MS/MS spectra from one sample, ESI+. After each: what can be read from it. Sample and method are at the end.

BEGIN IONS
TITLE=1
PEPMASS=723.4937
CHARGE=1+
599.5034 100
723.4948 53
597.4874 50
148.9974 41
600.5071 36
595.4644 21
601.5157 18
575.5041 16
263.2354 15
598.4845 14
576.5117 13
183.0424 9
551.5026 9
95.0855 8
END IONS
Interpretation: Composition C39H73NaO8P+; not identified further. This ion alone may not settle the call. Eluted at 527 s.
Peak formulas, by exact mass: 95.0855 C7H11+; 148.9974 C2H7NaO4P+; 599.5034 C37H68NaO4+; 601.5157 C37H70NaO4+; 723.4948 precursor

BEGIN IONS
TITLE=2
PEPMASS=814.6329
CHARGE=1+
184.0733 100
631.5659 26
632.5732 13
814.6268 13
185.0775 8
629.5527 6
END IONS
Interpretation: Level 3: PC 38:2 | C46H88NO8P | [M+H]+. Eluted at 542 s.
Peak formulas, by exact mass: 184.0733 C5H15NO4P+; 631.5659 C41H75O4+; 814.6268 precursor

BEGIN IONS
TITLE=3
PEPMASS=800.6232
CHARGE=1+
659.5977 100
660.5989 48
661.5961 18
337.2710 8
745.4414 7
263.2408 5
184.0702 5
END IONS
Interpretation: Composition C45H87NO8P+; not identified further. Likely class: Glycerophospholipids. Eluted at 545 s.
Peak formulas, by exact mass: 659.5977 C43H79O4+

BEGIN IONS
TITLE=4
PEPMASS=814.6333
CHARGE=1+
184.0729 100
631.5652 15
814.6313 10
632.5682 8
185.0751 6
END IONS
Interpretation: [M+H]+ of PC 38:2, C46H88NO8P (rule-based lipid annotation). Sum composition; the individual chains are not resolved. Eluted at 554 s.
Peak formulas, by exact mass: 184.0729 C5H15NO4P+; 631.5652 C41H75O4+; 814.6313 precursor

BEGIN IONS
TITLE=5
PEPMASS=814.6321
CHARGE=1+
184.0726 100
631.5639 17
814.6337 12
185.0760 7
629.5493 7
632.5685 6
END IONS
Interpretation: PC 38:2, C46H88NO8P, [M+H]+; phosphatidylcholine by its class-specific fragments. Eluted at 558 s.
Peak formulas, by exact mass: 184.0726 C5H15NO4P+; 629.5493 C41H73O4+; 631.5639 C41H75O4+; 814.6337 precursor

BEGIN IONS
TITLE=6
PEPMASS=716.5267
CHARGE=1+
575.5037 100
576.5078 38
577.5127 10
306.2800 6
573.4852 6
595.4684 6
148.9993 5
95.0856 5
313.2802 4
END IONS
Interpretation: phosphatidylethanolamine; PE 34:2; C39H74NO8P; [M+H]+. Eluted at 563 s.
Peak formulas, by exact mass: 95.0856 C7H11+; 148.9993 C4H6O4P+; 306.2800 C20H36NO+; 573.4852 C37H65O4+; 575.5037 C37H67O4+; 595.4684 C32H68O7P+

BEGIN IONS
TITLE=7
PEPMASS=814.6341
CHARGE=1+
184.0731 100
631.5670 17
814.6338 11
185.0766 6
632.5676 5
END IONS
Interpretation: Level 3: PC 38:2 | C46H88NO8P | [M+H]+. Eluted at 564 s.
Peak formulas, by exact mass: 184.0731 C5H15NO4P+; 631.5670 C41H75O4+; 814.6338 precursor

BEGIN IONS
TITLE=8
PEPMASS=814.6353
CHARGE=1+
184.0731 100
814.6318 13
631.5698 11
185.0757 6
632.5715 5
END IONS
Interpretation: Lipid: PC 38:2 (C46H88NO8P, [M+H]+). Eluted at 568 s.
Peak formulas, by exact mass: 184.0731 C5H15NO4P+; 814.6318 precursor

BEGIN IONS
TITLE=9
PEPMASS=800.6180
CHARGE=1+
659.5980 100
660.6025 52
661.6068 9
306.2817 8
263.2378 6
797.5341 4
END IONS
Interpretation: Fragments are those of a phosphatidylethanolamine. Mass fits PE 40:2, C45H86NO8P, as [M+H]+. Sum composition; the individual chains are not resolved. Eluted at 615 s.
Peak formulas, by exact mass: 263.2378 C18H31O+; 659.5980 C43H79O4+; 660.6025 C39H83NO4P+

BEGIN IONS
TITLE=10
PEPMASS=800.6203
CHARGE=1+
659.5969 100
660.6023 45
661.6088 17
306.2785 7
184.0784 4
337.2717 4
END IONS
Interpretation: PE 40:2, C45H86NO8P, [M+H]+; phosphatidylethanolamine by its class-specific fragments. Sum composition; the individual chains are not resolved. Eluted at 617 s.
Peak formulas, by exact mass: 306.2785 C20H36NO+; 337.2717 C21H37O3+; 659.5969 C43H79O4+

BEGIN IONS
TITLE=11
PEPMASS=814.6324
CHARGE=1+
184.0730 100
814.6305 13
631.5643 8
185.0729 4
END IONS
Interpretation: phosphatidylcholine; PC 38:2; C46H88NO8P; [M+H]+. Eluted at 620 s.
Peak formulas, by exact mass: 184.0730 C5H15NO4P+; 631.5643 C41H75O4+; 814.6305 precursor

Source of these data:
Mass spectrometer: maXis
Sample metadata: method: C18 RP-UHPLC, positive mode, maXis Impact; run type: blank
Title: GFOP - Food - Plate12 fruit vegetable
MassIVE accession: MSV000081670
